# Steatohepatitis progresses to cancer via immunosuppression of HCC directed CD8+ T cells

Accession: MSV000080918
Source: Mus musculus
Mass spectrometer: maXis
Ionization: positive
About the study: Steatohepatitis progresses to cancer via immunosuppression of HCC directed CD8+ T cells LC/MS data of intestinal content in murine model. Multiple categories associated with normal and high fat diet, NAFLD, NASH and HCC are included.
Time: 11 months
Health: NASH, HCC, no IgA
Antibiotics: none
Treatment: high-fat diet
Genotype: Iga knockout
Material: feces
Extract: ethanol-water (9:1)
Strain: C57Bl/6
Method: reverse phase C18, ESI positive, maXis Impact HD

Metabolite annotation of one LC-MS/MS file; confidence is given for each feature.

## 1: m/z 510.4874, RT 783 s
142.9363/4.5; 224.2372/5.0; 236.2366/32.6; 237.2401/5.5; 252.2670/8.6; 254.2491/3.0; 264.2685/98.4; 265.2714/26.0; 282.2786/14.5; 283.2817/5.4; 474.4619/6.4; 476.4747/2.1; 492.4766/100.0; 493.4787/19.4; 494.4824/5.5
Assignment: Lipid: Cer 32:1;O2 (C32H63NO3, [M+H]+).
Peaks:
m/z 236.2366 C16H30N+
m/z 252.2670 C17H34N+
m/z 282.2786 C18H36NO+
m/z 492.4766 C32H62NO2+ loss of H2O

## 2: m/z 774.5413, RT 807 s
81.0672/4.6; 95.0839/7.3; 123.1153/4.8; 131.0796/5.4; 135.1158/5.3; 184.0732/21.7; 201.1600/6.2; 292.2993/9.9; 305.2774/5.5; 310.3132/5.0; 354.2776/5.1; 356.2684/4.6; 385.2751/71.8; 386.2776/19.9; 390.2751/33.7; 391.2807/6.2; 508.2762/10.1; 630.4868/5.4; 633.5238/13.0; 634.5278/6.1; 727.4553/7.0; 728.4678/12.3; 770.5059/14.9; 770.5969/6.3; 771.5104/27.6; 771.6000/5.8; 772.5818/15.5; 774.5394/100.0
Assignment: Ion formula C45H77NO7P+; adduct and structure open.
Peaks:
m/z 123.1153 C9H15+
m/z 135.1158 C10H15+
m/z 184.0732 C5H15NO4P+
m/z 292.2993 C20H38N+
m/z 354.2776 C24H36NO+
m/z 385.2751 C28H35N+•
m/z 390.2751 C20H41NO4P+
m/z 630.4868 C42H64NO3+
m/z 633.5238 C39H72NO3P+•
m/z 774.5394 C45H77NO7P+ precursor

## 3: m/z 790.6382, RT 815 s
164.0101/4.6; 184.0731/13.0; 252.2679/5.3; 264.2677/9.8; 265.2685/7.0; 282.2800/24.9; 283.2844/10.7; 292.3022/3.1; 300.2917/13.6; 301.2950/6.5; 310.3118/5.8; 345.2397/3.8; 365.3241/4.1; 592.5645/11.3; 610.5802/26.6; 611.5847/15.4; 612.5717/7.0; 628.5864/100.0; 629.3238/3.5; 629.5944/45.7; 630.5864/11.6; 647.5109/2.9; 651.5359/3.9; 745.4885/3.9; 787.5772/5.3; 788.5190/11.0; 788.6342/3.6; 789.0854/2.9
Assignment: C44H88NO10+; most likely C44H87NO10 as [M+H]+. No structure assigned. Likely class: Sphingolipids.
Peaks:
m/z 252.2679 C17H34N+
m/z 264.2677 C18H34N+
m/z 592.5645 C38H74NO3+
m/z 628.5864 C38H78NO5+

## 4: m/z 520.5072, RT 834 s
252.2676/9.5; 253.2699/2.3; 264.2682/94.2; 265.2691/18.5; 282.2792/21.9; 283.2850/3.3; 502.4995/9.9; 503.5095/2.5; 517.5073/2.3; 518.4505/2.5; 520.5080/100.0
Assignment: ceramide; Cer 18:1;O2/16:0; C34H67NO3; [M+H-H2O]+.
Peaks:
m/z 252.2676 C17H34N+
m/z 264.2682 C18H34N+

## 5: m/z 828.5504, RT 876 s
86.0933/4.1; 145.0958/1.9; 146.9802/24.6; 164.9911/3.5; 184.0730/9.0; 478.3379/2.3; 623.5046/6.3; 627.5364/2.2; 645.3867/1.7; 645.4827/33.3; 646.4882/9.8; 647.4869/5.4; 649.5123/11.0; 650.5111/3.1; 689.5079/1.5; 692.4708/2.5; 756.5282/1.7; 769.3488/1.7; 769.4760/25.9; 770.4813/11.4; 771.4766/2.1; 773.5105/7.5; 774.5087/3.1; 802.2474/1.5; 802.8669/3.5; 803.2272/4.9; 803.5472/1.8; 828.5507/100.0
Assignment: Ion formula C46H80NNaO8P+; adduct and structure open. Likely class: Glycerophospholipids.
Peaks:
m/z 146.9802 C2H5NaO4P+
m/z 164.9911 C2H7NaO5P+
m/z 478.3379 C26H50NNaO3P+
m/z 769.4760 C43H71NaO8P+ loss of C3H9N
m/z 773.5105 C45H74O8P+ loss of CH6NNa
m/z 828.5507 C46H80NNaO8P+ precursor

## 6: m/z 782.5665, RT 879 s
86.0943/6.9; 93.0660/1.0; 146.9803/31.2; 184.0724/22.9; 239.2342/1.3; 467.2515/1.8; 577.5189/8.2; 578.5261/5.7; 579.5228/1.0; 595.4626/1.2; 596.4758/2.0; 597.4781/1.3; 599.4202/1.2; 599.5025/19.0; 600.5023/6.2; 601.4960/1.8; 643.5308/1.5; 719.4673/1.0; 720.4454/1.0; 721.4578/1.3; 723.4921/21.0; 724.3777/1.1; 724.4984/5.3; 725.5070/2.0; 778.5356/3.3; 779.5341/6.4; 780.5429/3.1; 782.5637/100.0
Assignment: C42H82NNaO8P+; most likely C42H82NO8P as [M+Na]+. No structure assigned.
Peaks:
m/z 146.9803 C2H5NaO4P+
m/z 467.2515 C23H41NaO6P+
m/z 577.5189 C40H67NO+•
m/z 599.5025 C39H67O4+
m/z 723.4921 C39H73NaO8P+ loss of C3H9N
m/z 725.5070 C39H75NaO8P+ loss of C3H7N
m/z 782.5637 C42H82NNaO8P+ precursor
